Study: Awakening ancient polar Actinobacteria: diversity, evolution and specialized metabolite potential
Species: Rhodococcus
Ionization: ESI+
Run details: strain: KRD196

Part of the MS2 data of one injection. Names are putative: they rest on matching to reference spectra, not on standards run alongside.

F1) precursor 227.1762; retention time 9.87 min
{86.097, 11} [C5H12N+] {154.159, 27} [C10H20N+ loss of C2H3NO2] {182.154, 73} [C11H20NO+ loss of CH3NO] {199.180, 100} [C11H23N2O+ loss of CO]
Assignment: Likely formula C12H22N2O2 ([M+H]+, ion C12H23N2O2+).
Possible structures for C12H22N2O2 [M+H]+ (probability): 0.28 Cyclo(L-leucyl-leucyl), CC(C)CC1NC(=O)C(CC(C)C)NC1=O; 0.14 Cyclo-(Leu-Ile), CCC(C)C1N=C(O)C(CC(C)C)N=C1O; 0.07 cyclo(L-isoleucyl-isoleucyl), CCC(C)C1NC(=O)C(C(C)CC)NC1=O; 0.51 not listed

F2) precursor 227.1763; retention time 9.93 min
{86.097, 12} [C5H12N+] {128.107, 6} [C7H14NO+ loss of C5H9NO] {154.159, 24} [C10H20N+ loss of C2H3NO2] {182.154, 98} [C11H20NO+ loss of CH3NO] {199.181, 100} [C11H23N2O+ loss of CO]
Assignment: Likely formula C12H22N2O2 ([M+H]+, ion C12H23N2O2+). Class: Carboxylic acids and derivatives.
Possible structures for C12H22N2O2 [M+H]+ (probability): 0.28 Cyclo(L-leucyl-leucyl), CC(C)CC1NC(=O)C(CC(C)C)NC1=O; 0.14 Cyclo-(Leu-Ile), CCC(C)C1N=C(O)C(CC(C)C)N=C1O; 0.07 cyclo(L-isoleucyl-isoleucyl), CCC(C)C1NC(=O)C(C(C)CC)NC1=O; 0.51 not listed

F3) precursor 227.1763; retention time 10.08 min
{86.097, 16} [C5H12N+] {128.107, 17} [C7H14NO+ loss of C5H9NO] {154.159, 28} [C10H20N+ loss of C2H3NO2] {182.154, 99} [C11H20NO+ loss of CH3NO] {183.158, 10} {186.957, 10} {199.181, 100} [C11H23N2O+ loss of CO] {200.184, 12}
Assignment: Likely formula C12H22N2O2 ([M+H]+, ion C12H23N2O2+). Class: Carboxylic acids and derivatives.
Possible structures for C12H22N2O2 [M+H]+ (probability): 0.28 Cyclo(L-leucyl-leucyl), CC(C)CC1NC(=O)C(CC(C)C)NC1=O; 0.14 Cyclo-(Leu-Ile), CCC(C)C1N=C(O)C(CC(C)C)N=C1O; 0.07 cyclo(L-isoleucyl-isoleucyl), CCC(C)C1NC(=O)C(C(C)CC)NC1=O; 0.51 not listed

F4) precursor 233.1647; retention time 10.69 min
{86.097, 8} [C5H12N+] {89.951, 5} {120.081, 65} [C8H10N+] {188.143, 100} [C13H18N+ loss of CH3NO] {189.146, 10}
Assignment: The ion is C14H21N2O+.

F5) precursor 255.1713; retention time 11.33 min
{114.092, 21} [C6H12NO+] {227.175, 100} [C12H23N2O2+ loss of CO] {228.179, 13}
Assignment: Likely formula C13H22N2O3 ([M+H]+, ion C13H23N2O3+). Class: Carboxylic acids and derivatives.

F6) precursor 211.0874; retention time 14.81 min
{84.932, 3} {128.929, 3} {139.950, 2} {142.014, 3} {143.863, 2} {169.076, 31} [C11H9N2+ loss of C2H2O] {182.043, 3} {185.071, 5} [C11H9N2O+ loss of C2H2] {204.989, 3} {211.087, 100} [C13H11N2O+ (precursor)]
Assignment: Likely formula C13H10N2O ([M+H]+, ion C13H11N2O+).
Possible structures for C13H10N2O [M+H]+ (probability): 0.27 1-acetyl beta carboline, CC(=O)c1nccc2c1[nH]c1ccccc12; 0.04 1-(9H-pyrido[3,4-b]indol-3-yl)ethanone, CC(=O)c1cc2c(cn1)[nH]c1ccccc12; 0.04 1-pyrido[4,3-b]indol-5-ylethanone, CC(=O)n1c2ccccc2c2cnccc21; 0.65 not listed

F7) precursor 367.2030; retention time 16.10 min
{174.128, 57} [C12H16N+] {175.131, 5} {222.128, 7} [C16H16N+] {268.133, 100} [C17H18NO2+ loss of C5H9NO] {269.137, 9} {284.066, 11}
Assignment: Likely formula C22H26N2O3 ([M+H]+, ion C22H27N2O3+).
Possible structures for C22H26N2O3 [M+H]+ (probability): 0.11 O=C(O)C(Cc1ccccc1)NC(Cc1ccccc1)C(=O)N1CCCC1 (in silico); 0.05 CC(C)C(N)C(=O)N1Cc2ccccc2CC1C(=O)OCc1ccccc1; 0.84 not listed

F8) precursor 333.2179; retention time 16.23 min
{174.128, 19} [C12H16N+] {234.149, 100} [C14H20NO2+ loss of C5H9NO] {284.066, 5}
Assignment: Likely formula C19H28N2O3 ([M+H]+, ion C19H29N2O3+). Class: Carboxylic acids and derivatives.
Possible structures for C19H28N2O3 [M+H]+ (probability): 0.13 CC(C)CC(NC(Cc1ccccc1)C(=O)N1CCCC1)C(=O)O (in silico); 0.87 not listed

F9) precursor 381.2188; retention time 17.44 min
{188.144, 40} [C13H18N+] {189.148, 4} {268.134, 100} [C17H18NO2+] {269.138, 9} {284.066, 8} {335.214, 4}
Assignment: Likely formula C23H28N2O3 ([M+H]+, ion C23H29N2O3+).

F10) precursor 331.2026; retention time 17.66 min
{159.092, 19} [C10H11N2+ tryptophan immonium] {187.087, 7} [C11H11N2O+] {188.070, 96} [C11H10NO2+ from *C(Cc1c[nH]c2ccccc12)C(=O)O] {205.097, 100} [C11H13N2O2+ from *NC(Cc1c[nH]c2ccccc12)C(=O)O] {267.185, 4} {285.196, 46} [C18H25N2O+ loss of CH2O2]
Assignment: Trp-C8:0, C19H26N2O3, [M+H]+, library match (level 2). SMILES CCCCCCCC(=O)NC(Cc1c[nH]c2ccccc12)C(=O)O

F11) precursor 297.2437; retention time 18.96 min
{147.117, 12} [C11H15+] {149.133, 16} [C11H17+] {163.149, 26} [C12H19+] {165.128, 24} [C11H17O+] {173.133, 8} {181.160, 14} [C12H21O+] {203.060, 11} {233.227, 12} [C17H29+ loss of CH2O2 + H2O] {243.212, 46} [C18H27+ loss of 3 H2O] {261.222, 100} [C18H29O+ loss of 2 H2O]
Assignment: The ion is C18H33O3+.

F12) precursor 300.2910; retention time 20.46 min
{89.954, 6} {109.102, 6} [C8H13+] {207.762, 8} {211.206, 13} [C14H27O+ loss of C4H11NO] {224.095, 6} {252.269, 100} [C17H34N+ loss of CH4O2] {257.221, 8} {264.269, 86} [C18H34N+ loss of 2 H2O] {265.252, 18} [C18H33O+ loss of H2O + NH3] {284.067, 17}
Assignment: Likely formula C18H37NO2 ([M+H]+, ion C18H38NO2+).

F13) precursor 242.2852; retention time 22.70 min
{57.070, 49} [C4H9+] {71.086, 35} [C5H11+] {85.102, 100} [C6H13+] {89.955, 22} {143.855, 18} {168.900, 20} {175.915, 19} {207.767, 41} {219.974, 20} {242.285, 45} [C16H36N+ (precursor)]
Assignment: The ion is C16H36N+.

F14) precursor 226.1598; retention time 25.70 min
{134.097, 54} [C9H12N+ loss of C7H8] {149.120, 8} {170.097, 100} [C12H12N+ loss of C4H8] {171.100, 10} {207.754, 5} {226.160, 45} [C16H20N+ (precursor)]
Assignment: The ion is C16H20N+.

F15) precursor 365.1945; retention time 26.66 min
{257.324, 4} {274.335, 4} {284.067, 11} {309.131, 100} [C14H22NaO6+ loss of C4H8] {329.684, 5} {335.130, 4}
Assignment: Likely formula C18H30O6 ([M+Na]+, ion C18H30NaO6+).
Possible structures for C18H30O6 [M+Na]+ (probability): 0.32 tributyl (Z)-prop-1-ene-1,2,3-tricarboxylate, CCCCOC(=O)C=C(CC(=O)OCCCC)C(=O)OCCCC; 0.08 tris(2-methylpropyl) (E)-prop-1-ene-1,2,3-tricarboxylate, CC(C)COC(=O)C=C(CC(=O)OCC(C)C)C(=O)OCC(C)C; 0.07 tributyl cyclopropane-1,2,3-tricarboxylate, CCCCOC(=O)C1C(C(=O)OCCCC)C1C(=O)OCCCC; 0.03 tris(2-methylpropyl) cyclopropane-1,2,3-tricarboxylate, CC(C)COC(=O)C1C(C(=O)OCC(C)C)C1C(=O)OCC(C)C; 0.50 not listed

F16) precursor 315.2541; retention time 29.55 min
{121.102, 6} [C9H13+] {139.112, 12} [C9H15O+] {149.097, 4} [C10H13O+] {185.118, 12} [C10H17O3+] {203.129, 89} [C10H19O4+] {259.191, 100} [C14H27O4+ from *OC(=O)CCCCCCCCC(=O)OCCCC]
Assignment: Putatively Dibutyl sebacate (C18H34O4, [M+H]+): CCCCOC(=O)CCCCCCCCC(=O)OCCCC

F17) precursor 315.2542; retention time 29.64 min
{121.102, 5} [C9H13+] {139.113, 12} [C9H15O+] {149.097, 4} [C10H13O+] {185.118, 12} [C10H17O3+] {203.129, 92} [C10H19O4+] {259.191, 100} [C14H27O4+ from *OC(=O)CCCCCCCCC(=O)OCCCC]
Assignment: [M+H]+ of Dibutyl sebacate (C18H34O4); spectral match. CCCCOC(=O)CCCCCCCCC(=O)OCCCC

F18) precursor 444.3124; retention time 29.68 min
{158.061, 8} [C10H8NO+] {159.045, 19} [C10H7O2+] {186.056, 29} [C11H8NO2+] {187.040, 6} [C11H7O3+] {188.071, 49} [C11H10NO2+] {204.066, 31} [C11H10NO3+] {216.066, 7} [C12H10NO3+] {218.082, 11} [C12H12NO3+] {240.270, 100} [C16H34N+] {284.068, 10}
Assignment: The ion is C27H42NO4+.

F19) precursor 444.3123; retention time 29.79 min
{158.061, 12} [C10H8NO+] {159.045, 23} [C10H7O2+] {186.056, 30} [C11H8NO2+] {187.040, 7} [C11H7O3+] {188.071, 48} [C11H10NO2+] {204.066, 32} [C11H10NO3+] {216.066, 10} [C12H10NO3+] {218.082, 10} [C12H12NO3+] {240.270, 100} [C16H34N+] {408.290, 7} [C27H38NO2+ loss of 2 H2O]
Assignment: The ion is C27H42NO4+.

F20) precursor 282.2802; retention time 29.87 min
{95.086, 6} [C7H11+] {135.118, 8} [C10H15+] {149.133, 11} [C11H17+] {163.149, 10} {175.076, 5} {177.165, 9} {191.180, 5} {247.243, 100} [C18H31+ loss of H2O + NH3]
Assignment: The ion is C18H36NO+. Class: Fatty Acyls.

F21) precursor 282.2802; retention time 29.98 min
{95.086, 6} [C7H11+] {109.102, 6} [C8H13+] {121.102, 5} [C9H13+] {135.117, 10} [C10H15+] {149.133, 13} [C11H17+] {163.149, 12} {177.164, 10} {191.180, 6} {212.202, 4} [C13H26NO+ loss of C5H10] {247.243, 100} [C18H31+ loss of H2O + NH3]
Assignment: The ion is C18H36NO+. Class: Fatty Acyls.

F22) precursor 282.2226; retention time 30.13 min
{134.097, 63} [C9H12N+] {148.113, 4} [C10H14N+] {170.097, 44} [C12H12N+] {171.101, 4} {175.076, 7} {210.128, 7} [C15H16N+ loss of C5H12] {226.160, 100} [C16H20N+ loss of C4H8] {227.163, 15} {247.243, 33} {282.222, 62} [C20H28N+ (precursor)]
Assignment: Likely formula C20H27N ([M+H]+, ion C20H28N+). Class: Benzene and substituted derivatives.
Possible structures for C20H27N [M+H]+ (probability): 0.29 DBDPA, CC(C)(C)c1ccc(Nc2ccc(C(C)(C)C)cc2)cc1; 0.71 not listed

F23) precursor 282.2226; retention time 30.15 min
{134.097, 54} [C9H12N+] {135.100, 5} {170.097, 50} [C12H12N+] {171.100, 6} {210.129, 8} [C15H16N+ loss of C5H12] {226.160, 100} [C16H20N+ loss of C4H8] {227.163, 18} {247.243, 16} {282.222, 68} [C20H28N+ (precursor)]
Assignment: Likely formula C20H27N ([M+H]+, ion C20H28N+).
Possible structures for C20H27N [M+H]+ (probability): 0.29 DBDPA, CC(C)(C)c1ccc(Nc2ccc(C(C)(C)C)cc2)cc1; 0.71 not listed

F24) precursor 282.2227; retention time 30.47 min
{134.097, 100} [C9H12N+] {135.100, 9} {170.097, 6} [C12H12N+] {210.129, 18} [C15H16N+ loss of C5H12] {211.137, 35} [C15H17N+•] {212.140, 5} {247.243, 12} {282.222, 14} [C20H28N+ (precursor)]
Assignment: Likely formula C20H27N ([M+H]+, ion C20H28N+).
Possible structures for C20H27N [M+H]+ (probability): 0.32 N-phenyl-4-(2,4,4-trimethylpentan-2-yl)aniline, CC(C)(C)CC(C)(C)c1ccc(Nc2ccccc2)cc1; 0.04 DBDPA, CC(C)(C)c1ccc(Nc2ccc(C(C)(C)C)cc2)cc1; 0.64 not listed

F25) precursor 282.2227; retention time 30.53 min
{134.097, 100} [C9H12N+] {135.100, 9} {170.097, 5} [C12H12N+] {210.128, 17} [C15H16N+ loss of C5H12] {211.137, 38} [C15H17N+•] {212.140, 5} {247.243, 17} {282.222, 13} [C20H28N+ (precursor)]
Assignment: Likely formula C20H27N ([M+H]+, ion C20H28N+).
Possible structures for C20H27N [M+H]+ (probability): 0.32 N-phenyl-4-(2,4,4-trimethylpentan-2-yl)aniline, CC(C)(C)CC(C)(C)c1ccc(Nc2ccccc2)cc1; 0.04 DBDPA, CC(C)(C)c1ccc(Nc2ccc(C(C)(C)C)cc2)cc1; 0.64 not listed

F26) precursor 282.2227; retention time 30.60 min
{134.097, 100} [C9H12N+] {135.100, 8} {149.133, 6} [C11H17+] {170.097, 7} [C12H12N+] {207.774, 5} {210.128, 17} [C15H16N+ loss of C5H12] {211.137, 40} [C15H17N+•] {247.243, 50} {248.247, 10} {282.223, 12} [C20H28N+ (precursor)]
Assignment: Likely formula C20H27N ([M+H]+, ion C20H28N+).
Possible structures for C20H27N [M+H]+ (probability): 0.32 N-phenyl-4-(2,4,4-trimethylpentan-2-yl)aniline, CC(C)(C)CC(C)(C)c1ccc(Nc2ccccc2)cc1; 0.04 DBDPA, CC(C)(C)c1ccc(Nc2ccc(C(C)(C)C)cc2)cc1; 0.64 not listed
